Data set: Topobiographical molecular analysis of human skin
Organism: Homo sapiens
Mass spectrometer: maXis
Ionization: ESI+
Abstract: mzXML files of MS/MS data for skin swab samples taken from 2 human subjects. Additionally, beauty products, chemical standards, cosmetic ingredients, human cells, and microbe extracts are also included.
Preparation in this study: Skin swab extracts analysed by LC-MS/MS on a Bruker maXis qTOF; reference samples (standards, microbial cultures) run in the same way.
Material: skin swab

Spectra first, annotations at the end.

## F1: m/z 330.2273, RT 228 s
98.070 (3)
105.032 (15) (C7H5O+)
123.083 (4)
126.059 (5)
127.111 (5) (C8H15O+)
137.061 (3)
144.057 (4)
149.058 (83) (C9H9O2+)
149.096 (6) (C10H13O+)
150.061 (8)
155.103 (6)
168.072 (4)
183.137 (8) (C11H19O2+)
197.121 (5)
199.138 (4)
207.182 (4)
209.116 (65)
210.119 (8)
247.144 (4)
259.166 (5) (C17H23O2+)
275.202 (3)
277.176 (12) (C17H25O3+)
278.190 (5)
295.188 (100) (C17H27O4+)
296.193 (33)
297.197 (4)
299.086 (5)
313.044 (4)
## F2: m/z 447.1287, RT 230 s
115.053 (49) (C9H7+)
117.068 (29) (C9H9+)
155.057 (21)
173.057 (30) (C11H9O2+)
181.049 (21) (C9H9O4+)
189.053 (28) (C11H9O3+)
190.061 (59)
205.082 (38)
210.069 (16)
213.115 (23)
217.049 (100) (C12H9O4+)
218.054 (19)
238.061 (17)
239.071 (16) (C15H11O3+)
249.075 (84) (C13H13O5+)
250.075 (19)
251.160 (74)
252.163 (25)
255.064 (22) (C15H11O4+)
271.098 (18) (C16H15O4+)
316.085 (18)
330.106 (16)
331.116 (67) (C18H19O6+)
332.119 (25)
383.110 (39) (C21H19O7+)
385.124 (41) (C21H21O7+)
386.131 (16)
431.227 (29)
## F3: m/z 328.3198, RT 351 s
97.101 (9) (C7H13+)
121.058 (7)
121.100 (9) (C9H13+)
123.112 (8)
127.111 (7) (C8H15O+)
128.058 (8)
147.121 (8)
149.066 (10)
167.143 (6) (C11H19O+)
169.006 (7)
181.115 (9)
185.154 (6) (C11H21O2+)
196.019 (7)
197.119 (9)
221.220 (6)
227.054 (7)
229.080 (7)
233.143 (7)
240.069 (7)
252.129 (7)
271.204 (7)
280.294 (11)
285.277 (12) (C18H37O2+)
295.180 (7)
310.309 (100) (C20H40NO+)
311.312 (29)
312.201 (10)
312.318 (7)
## F4: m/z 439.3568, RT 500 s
95.086 (2) (C7H11+)
105.070 (2) (C8H9+)
109.100 (1) (C8H13+)
119.086 (1) (C9H11+)
121.099 (2) (C9H13+)
133.101 (2) (C10H13+)
135.078 (1)
135.116 (2) (C10H15+)
136.119 (1)
137.095 (1) (C9H13O+)
137.132 (1) (C10H17+)
139.111 (1) (C9H15O+)
145.100 (1) (C11H13+)
149.096 (5) (C10H13O+)
157.094 (1)
159.118 (1)
163.073 (2) (C10H11O2+)
165.162 (1) (C12H21+)
175.148 (2) (C13H19+)
215.176 (1) (C16H23+)
219.180 (1)
226.136 (1)
247.165 (1) (C16H23O2+)
301.210 (1)
315.242 (1)
421.353 (2)
437.322 (2)
439.356 (100) (C30H47O2+ (precursor))

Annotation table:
F1 (330.2273): Likely formula C17H28O5 ([M+NH4]+, ion C17H32NO5+). Confidence 0.92.
F2 (447.1287): Likely formula C22H22O10 ([M+H]+, ion C22H23O10+).
F3 (328.3198): Composition C20H42NO2+; not identified further.
Candidates for C20H41NO2 [M+H]+, with the chance of each: N,N-Dimethylsphingosine, CCCCCCCCCCCCCC=CC(O)C(CO)N(C)C (9%); 2-(methylamino)nonadec-4-ene-1,3-diol, CCCCCCCCCCCCCCC=CC(O)C(CO)NC (4%); none of these (87%)
F4 (439.3568): Composition C30H47O2+; not identified further. Confidence 0.95.
